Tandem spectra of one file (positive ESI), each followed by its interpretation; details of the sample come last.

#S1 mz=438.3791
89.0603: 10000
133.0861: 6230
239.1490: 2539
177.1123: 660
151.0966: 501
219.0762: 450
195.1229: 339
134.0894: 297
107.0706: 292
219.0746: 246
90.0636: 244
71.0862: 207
C23H52NO6+; most likely C23H48O6 as [M+NH4]+. No structure assigned. Class: Organooxygen compounds. Observed at 2113 s.
Chance of each structure for C23H48O6 [M+NH4]+: 13% 2-[2-[2-[2-(2-tridecoxyethoxy)ethoxy]ethoxy]ethoxy]ethanol, CCCCCCCCCCCCCOCCOCCOCCOCCOCCO | 8% CCCCCCCCCCCC(C)OCCOCCOCCOCCOCCO (in silico) | 3% CCCCCCCC(CCCCC)OCCOCCOCCOCCOCCO | 76% not listed
Peaks: 239.1490: C10H23O6+ | 151.0966: C6H15O4+

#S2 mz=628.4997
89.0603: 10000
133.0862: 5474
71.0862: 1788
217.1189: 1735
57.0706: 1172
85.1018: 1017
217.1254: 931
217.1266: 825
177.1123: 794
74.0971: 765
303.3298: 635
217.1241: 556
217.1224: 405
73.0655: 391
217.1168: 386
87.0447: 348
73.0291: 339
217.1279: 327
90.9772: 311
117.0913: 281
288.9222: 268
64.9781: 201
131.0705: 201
The ion is C32H70NO10+. Observed at 2085 s.
Peaks: 217.1224: C14H17O2+ | 177.1123: C8H17O4+ | 133.0862: C6H13O3+ | 89.0603: C4H9O2+ | 85.1018: C6H13+ | 71.0862: C5H11+ | 57.0706: C4H9+

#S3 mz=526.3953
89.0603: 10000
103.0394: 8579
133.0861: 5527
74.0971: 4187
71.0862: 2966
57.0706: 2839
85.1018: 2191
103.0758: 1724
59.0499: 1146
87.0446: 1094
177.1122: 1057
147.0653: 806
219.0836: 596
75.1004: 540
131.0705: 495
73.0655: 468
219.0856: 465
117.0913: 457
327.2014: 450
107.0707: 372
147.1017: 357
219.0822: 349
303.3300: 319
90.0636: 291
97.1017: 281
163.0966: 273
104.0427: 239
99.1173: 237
The ion is C26H56NO9+. Class: Carboxylic acids and derivatives. Observed at 2061 s.
Peaks: 327.2014: C14H31O8+ | 177.1122: C8H17O4+ | 147.0653: C6H11O4+ | 133.0861: C6H13O3+ | 131.0705: C6H11O3+ | 117.0913: C6H13O2+ | 103.0758: C5H11O2+ | 103.0394: C4H7O3+ | 89.0603: C4H9O2+ | 87.0446: C4H7O2+ | 85.1018: C6H13+ | 73.0655: C4H9O+ | 71.0862: C5H11+ | 59.0499: C3H7O+ | 57.0706: C4H9+

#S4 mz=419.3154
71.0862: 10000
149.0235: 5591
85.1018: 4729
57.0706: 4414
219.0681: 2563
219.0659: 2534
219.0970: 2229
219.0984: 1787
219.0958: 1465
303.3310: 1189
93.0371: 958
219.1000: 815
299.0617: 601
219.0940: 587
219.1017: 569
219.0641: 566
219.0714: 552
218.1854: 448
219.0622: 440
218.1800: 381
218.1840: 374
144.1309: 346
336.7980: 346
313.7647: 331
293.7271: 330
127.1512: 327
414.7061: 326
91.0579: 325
C26H43O4+; most likely C26H42O4 as [M+H]+. No structure assigned. Observed at 2328 s.
Chance of each structure for C26H42O4 [M+H]+: 34% Maxacalcitol, C=C1C(=CC=C2CCCC3(C)C2CCC3C(C)OCCC(C)(C)O)CC(O)CC1O | 12% Diisononyl phthalate, CC(C)CCCCCCOC(=O)c1ccccc1C(=O)OCCCCCCC(C)C | 7% Octyl decyl phthalate, CCCCCCCCCCOC(=O)c1ccccc1C(=O)OCCCCCCCC | 4% Dinonyl phthalate, CCCCCCCCCOC(=O)c1ccccc1C(=O)OCCCCCCCCC | 43% not listed
Peaks: 219.1017: C13H15O3+ | 149.0235: C8H5O3+ | 85.1018: C6H13+ | 71.0862: C5H11+ | 57.0706: C4H9+

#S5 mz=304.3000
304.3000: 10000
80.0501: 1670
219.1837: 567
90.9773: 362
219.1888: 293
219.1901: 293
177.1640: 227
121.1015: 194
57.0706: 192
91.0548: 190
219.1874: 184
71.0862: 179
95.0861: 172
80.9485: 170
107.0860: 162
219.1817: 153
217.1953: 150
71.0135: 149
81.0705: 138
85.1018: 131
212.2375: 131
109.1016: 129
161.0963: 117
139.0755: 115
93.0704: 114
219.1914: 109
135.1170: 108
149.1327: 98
The ion is C21H38N+. Observed at 2039 s.
Peaks: 304.3000: precursor | 217.1953: C16H25+ | 212.2375: C14H30N+ | 177.1640: C13H21+ | 149.1327: C11H17+ | 135.1170: C10H15+ | 121.1015: C9H13+ | 109.1016: C8H13+ | 107.0860: C8H11+ | 95.0861: C7H11+ | 93.0704: C7H9+ | 91.0548: C7H7+ | 85.1018: C6H13+ | 81.0705: C6H9+ | 80.0501: C5H6N+ | 71.0862: C5H11+ | 57.0706: C4H9+

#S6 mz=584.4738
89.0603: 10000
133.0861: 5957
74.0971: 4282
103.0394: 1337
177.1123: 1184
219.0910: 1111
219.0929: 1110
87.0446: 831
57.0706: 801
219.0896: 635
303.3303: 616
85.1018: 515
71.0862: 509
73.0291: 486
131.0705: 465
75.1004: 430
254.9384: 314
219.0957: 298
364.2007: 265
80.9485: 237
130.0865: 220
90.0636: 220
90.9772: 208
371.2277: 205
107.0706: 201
The ion is C30H66NO9+. Class: Organooxygen compounds. Observed at 2142 s.
Peaks: 177.1123: C8H17O4+ | 133.0861: C6H13O3+ | 131.0705: C6H11O3+ | 103.0394: C4H7O3+ | 89.0603: C4H9O2+ | 87.0446: C4H7O2+ | 85.1018: C6H13+ | 73.0291: C3H5O2+ | 71.0862: C5H11+ | 57.0706: C4H9+

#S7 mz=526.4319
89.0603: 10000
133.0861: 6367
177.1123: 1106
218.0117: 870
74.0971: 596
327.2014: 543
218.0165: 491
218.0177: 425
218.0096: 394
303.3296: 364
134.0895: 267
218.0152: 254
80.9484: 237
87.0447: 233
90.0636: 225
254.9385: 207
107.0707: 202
C27H60NO8+; most likely C27H56O8 as [M+NH4]+. No structure assigned. Class: Organooxygen compounds. Observed at 2177 s.
Chance of each structure for C27H56O8 [M+NH4]+: 19% CCCCCCCCCCCCCOCCOCCOCCOCCOCCOCCOCCO | 10% CCCCCCCCCCCC(C)OCCOCCOCCOCCOCCOCCOCCO (in silico) | 71% not listed
Peaks: 327.2014: C14H31O8+

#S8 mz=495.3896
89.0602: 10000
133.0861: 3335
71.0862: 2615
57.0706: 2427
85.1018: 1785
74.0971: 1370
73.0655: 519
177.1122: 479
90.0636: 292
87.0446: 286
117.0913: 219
The ion is C26H55O8+. Observed at 2050 s.
Peaks: 177.1122: C8H17O4+ | 133.0861: C6H13O3+ | 89.0602: C4H9O2+ | 85.1018: C6H13+ | 73.0655: C4H9O+ | 71.0862: C5H11+ | 57.0706: C4H9+

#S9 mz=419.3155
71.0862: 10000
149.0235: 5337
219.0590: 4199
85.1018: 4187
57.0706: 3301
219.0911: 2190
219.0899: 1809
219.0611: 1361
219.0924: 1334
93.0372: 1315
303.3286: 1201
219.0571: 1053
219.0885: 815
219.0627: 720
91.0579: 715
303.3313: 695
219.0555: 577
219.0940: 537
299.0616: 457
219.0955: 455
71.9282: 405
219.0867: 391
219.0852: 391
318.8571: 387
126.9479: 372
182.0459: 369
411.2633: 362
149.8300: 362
C26H43O4+; most likely C26H42O4 as [M+H]+. No structure assigned. Observed at 2297 s.
Chance of each structure for C26H42O4 [M+H]+: 34% Maxacalcitol, C=C1C(=CC=C2CCCC3(C)C2CCC3C(C)OCCC(C)(C)O)CC(O)CC1O | 13% Diisononyl phthalate, CC(C)CCCCCCOC(=O)c1ccccc1C(=O)OCCCCCCC(C)C | 9% Octyl decyl phthalate, CCCCCCCCCCOC(=O)c1ccccc1C(=O)OCCCCCCCC | 3% Dinonyl phthalate, CCCCCCCCCOC(=O)c1ccccc1C(=O)OCCCCCCCCC | 41% not listed
Peaks: 149.0235: C8H5O3+ | 85.1018: C6H13+ | 71.0862: C5H11+ | 57.0706: C4H9+

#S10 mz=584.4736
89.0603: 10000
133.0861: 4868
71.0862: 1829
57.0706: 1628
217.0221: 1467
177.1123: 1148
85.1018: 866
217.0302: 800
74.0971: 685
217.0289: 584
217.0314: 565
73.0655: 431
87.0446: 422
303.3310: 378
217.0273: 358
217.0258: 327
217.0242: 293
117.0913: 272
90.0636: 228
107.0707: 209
C30H66NO9+; most likely C30H62O9 as [M+NH4]+. No structure assigned. Observed at 2078 s.
Chance of each structure for C30H62O9 [M+NH4]+: 52% CCCCCCCCCCCCCCOCCOCCOCCOCCOCCOCCOCCOCCO | 48% not listed
Peaks: 177.1123: C8H17O4+ | 133.0861: C6H13O3+ | 89.0603: C4H9O2+ | 87.0446: C4H7O2+ | 85.1018: C6H13+ | 73.0655: C4H9O+ | 71.0862: C5H11+ | 57.0706: C4H9+

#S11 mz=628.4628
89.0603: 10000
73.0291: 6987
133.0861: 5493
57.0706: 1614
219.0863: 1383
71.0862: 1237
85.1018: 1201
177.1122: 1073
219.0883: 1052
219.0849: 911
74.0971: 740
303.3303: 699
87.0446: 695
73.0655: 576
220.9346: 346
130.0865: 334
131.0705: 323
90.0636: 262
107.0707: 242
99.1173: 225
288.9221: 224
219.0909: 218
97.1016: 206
C31H66NO11+; most likely C31H62O11 as [M+NH4]+. No structure assigned. Observed at 2182 s.
Peaks: 219.0863: C9H15O6+ | 177.1122: C8H17O4+ | 133.0861: C6H13O3+ | 89.0603: C4H9O2+ | 87.0446: C4H7O2+ | 85.1018: C6H13+ | 73.0655: C4H9O+ | 73.0291: C3H5O2+ | 71.0862: C5H11+ | 57.0706: C4H9+

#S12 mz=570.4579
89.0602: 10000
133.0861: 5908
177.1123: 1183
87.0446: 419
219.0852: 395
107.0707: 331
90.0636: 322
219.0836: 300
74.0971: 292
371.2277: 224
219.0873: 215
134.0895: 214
C29H64NO9+; most likely C29H60O9 as [M+NH4]+. No structure assigned. Observed at 2086 s.
Chance of each structure for C29H60O9 [M+NH4]+: 26% CCCCCCCCCCCC(C)OCCOCCOCCOCCOCCOCCOCCOCCO | 14% CCCCCCCCCCCCCOCCOCCOCCOCCOCCOCCOCCOCCO | 4% CCCCCCCCCCC(CC)OCCOCCOCCOCCOCCOCCOCCOCCO (in silico) | 3% CCCCCCC(CCCCCC)OCCOCCOCCOCCOCCOCCOCCOCCO (in silico) | 53% not listed
Peaks: 177.1123: C8H17O4+ | 133.0861: C6H13O3+ | 89.0602: C4H9O2+ | 87.0446: C4H7O2+

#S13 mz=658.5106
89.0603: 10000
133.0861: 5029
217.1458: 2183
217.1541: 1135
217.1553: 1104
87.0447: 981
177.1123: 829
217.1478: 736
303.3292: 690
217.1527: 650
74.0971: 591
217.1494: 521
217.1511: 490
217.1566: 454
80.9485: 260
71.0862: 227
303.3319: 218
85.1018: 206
The ion is C33H72NO11+. Observed at 2023 s.
Peaks: 217.1458: C14H19NO+• | 177.1123: C8H17O4+ | 133.0861: C6H13O3+ | 89.0603: C4H9O2+ | 87.0447: C4H7O2+

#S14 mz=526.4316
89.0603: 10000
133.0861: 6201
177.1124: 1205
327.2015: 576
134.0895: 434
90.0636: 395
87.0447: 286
C27H60NO8+; most likely C27H56O8 as [M+NH4]+. No structure assigned. Observed at 2131 s.
Chance of each structure for C27H56O8 [M+NH4]+: 19% CCCCCCCCCCCCCOCCOCCOCCOCCOCCOCCOCCO | 10% CCCCCCCCCCCC(C)OCCOCCOCCOCCOCCOCCOCCO (in silico) | 71% not listed
Peaks: 327.2015: C14H31O8+

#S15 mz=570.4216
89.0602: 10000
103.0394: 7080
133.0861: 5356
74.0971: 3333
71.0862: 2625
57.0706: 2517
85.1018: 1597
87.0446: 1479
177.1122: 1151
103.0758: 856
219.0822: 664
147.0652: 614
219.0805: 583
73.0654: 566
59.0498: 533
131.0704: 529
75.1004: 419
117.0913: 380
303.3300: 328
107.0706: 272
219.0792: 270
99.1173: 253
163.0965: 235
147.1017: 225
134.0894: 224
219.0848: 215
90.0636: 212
The ion is C28H60NO10+. Observed at 2055 s.
Peaks: 177.1122: C8H17O4+ | 147.0652: C6H11O4+ | 133.0861: C6H13O3+ | 131.0704: C6H11O3+ | 103.0758: C5H11O2+ | 103.0394: C4H7O3+ | 89.0602: C4H9O2+ | 87.0446: C4H7O2+ | 85.1018: C6H13+ | 73.0654: C4H9O+ | 71.0862: C5H11+ | 59.0498: C3H7O+ | 57.0706: C4H9+

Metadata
Sample origin: Vipera
Instrument: Q Exactive HF
Preparation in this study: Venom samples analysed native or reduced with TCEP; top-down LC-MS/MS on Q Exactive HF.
Treatment: native (not reduced)
Material: venom
Project: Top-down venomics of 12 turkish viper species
